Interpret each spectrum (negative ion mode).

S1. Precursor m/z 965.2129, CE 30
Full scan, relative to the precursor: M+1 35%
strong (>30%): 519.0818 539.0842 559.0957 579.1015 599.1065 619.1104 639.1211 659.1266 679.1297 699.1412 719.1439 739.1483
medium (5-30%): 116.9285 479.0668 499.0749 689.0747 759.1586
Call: Unassigned. Elutes at 5.8 min.

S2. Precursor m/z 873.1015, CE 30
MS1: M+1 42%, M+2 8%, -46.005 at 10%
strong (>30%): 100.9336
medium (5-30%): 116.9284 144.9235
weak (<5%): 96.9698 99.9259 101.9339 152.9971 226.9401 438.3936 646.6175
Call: No confident match or formula. Elutes at 5.8 min.

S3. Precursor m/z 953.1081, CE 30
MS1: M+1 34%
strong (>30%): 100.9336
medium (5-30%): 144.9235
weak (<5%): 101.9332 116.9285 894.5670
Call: Unknown. Elutes at 5.8 min.

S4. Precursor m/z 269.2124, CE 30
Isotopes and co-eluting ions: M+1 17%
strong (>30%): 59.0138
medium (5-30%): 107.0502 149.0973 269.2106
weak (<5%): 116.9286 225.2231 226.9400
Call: Likely formula C16H30O3 ([M-H]-, ion C16H29O3-). Estimated probability 0.77. Elutes at 6.0 min.
Assigned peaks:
- 59.0138 = C2H3O2-
- 107.0502 = C7H7O-
- 269.2106 = precursor

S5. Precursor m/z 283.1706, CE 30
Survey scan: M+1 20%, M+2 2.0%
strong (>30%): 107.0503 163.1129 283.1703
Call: Likely formula C19H24O2 ([M-H]-, ion C19H23O2-). Likely class: Benzene and substituted derivatives. Estimated probability 0.99. Elutes at 6.0 min.
Assigned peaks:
- 107.0503 = C7H7O-
- 163.1129 = C11H15O-
- 283.1703 = precursor
Possible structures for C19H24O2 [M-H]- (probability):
- Cc1ccc(O)c(Cc2cc(C)cc(C(C)(C)C)c2O)c1, p=0.47
- something else, p=0.53

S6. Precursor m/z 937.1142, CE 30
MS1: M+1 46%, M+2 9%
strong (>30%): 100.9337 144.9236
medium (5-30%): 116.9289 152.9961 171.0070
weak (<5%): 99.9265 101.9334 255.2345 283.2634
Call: Unknown. Elutes at 6.1 min.

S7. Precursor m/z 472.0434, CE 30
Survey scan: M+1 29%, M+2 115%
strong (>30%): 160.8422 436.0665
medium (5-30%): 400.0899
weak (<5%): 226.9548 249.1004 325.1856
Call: Unknown. Elutes at 6.1 min.

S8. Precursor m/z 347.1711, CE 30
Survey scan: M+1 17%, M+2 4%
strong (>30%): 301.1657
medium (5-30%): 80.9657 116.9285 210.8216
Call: Composition C16H27O8-; not identified further. Estimated probability 0.96. Elutes at 6.1 min.
Assigned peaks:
- 301.1657 = C15H25O6- (loss of CH2O2)

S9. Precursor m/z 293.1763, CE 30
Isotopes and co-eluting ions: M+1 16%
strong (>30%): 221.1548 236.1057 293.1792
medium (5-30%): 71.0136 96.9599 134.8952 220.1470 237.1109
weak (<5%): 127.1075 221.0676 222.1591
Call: Unknown. Elutes at 6.2 min.

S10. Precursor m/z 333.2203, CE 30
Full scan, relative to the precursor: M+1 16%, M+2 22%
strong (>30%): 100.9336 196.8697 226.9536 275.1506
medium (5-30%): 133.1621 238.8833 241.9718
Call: No confident match or formula. Elutes at 6.2 min.

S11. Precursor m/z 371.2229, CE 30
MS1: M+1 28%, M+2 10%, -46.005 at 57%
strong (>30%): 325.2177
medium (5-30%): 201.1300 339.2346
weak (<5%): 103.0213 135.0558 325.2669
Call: Composition C23H31O4-; not identified further. Estimated probability 1.00. Elutes at 6.2 min.
Assigned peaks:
- 325.2177 = C22H29O2- (loss of CH2O2)

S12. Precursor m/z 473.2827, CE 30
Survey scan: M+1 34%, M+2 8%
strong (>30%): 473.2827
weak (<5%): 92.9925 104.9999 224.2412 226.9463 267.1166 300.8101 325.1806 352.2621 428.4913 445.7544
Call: Not annotated. Elutes at 6.3 min.

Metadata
Species: Lacticaseibacillus casei
Acquired on: Thermo Orbitrap Exploris 120
Preparation in this study: Cells grown overnight in MRS, treated with 1.5 mM H2O2 for 2 h at 37 C, washed, pelleted. UPLC (HSS T3 reversed phase) with Orbitrap Exploris 120, positive and negative modes, DDA.
Sample: dose: 1.5 mM; material: bacterial cells; genotype: evolved strain; medium: MRS; method: negative ion mode, reversed phase; time: 2 hours; treatment: hydrogen peroxide oxidative stress
Dataset: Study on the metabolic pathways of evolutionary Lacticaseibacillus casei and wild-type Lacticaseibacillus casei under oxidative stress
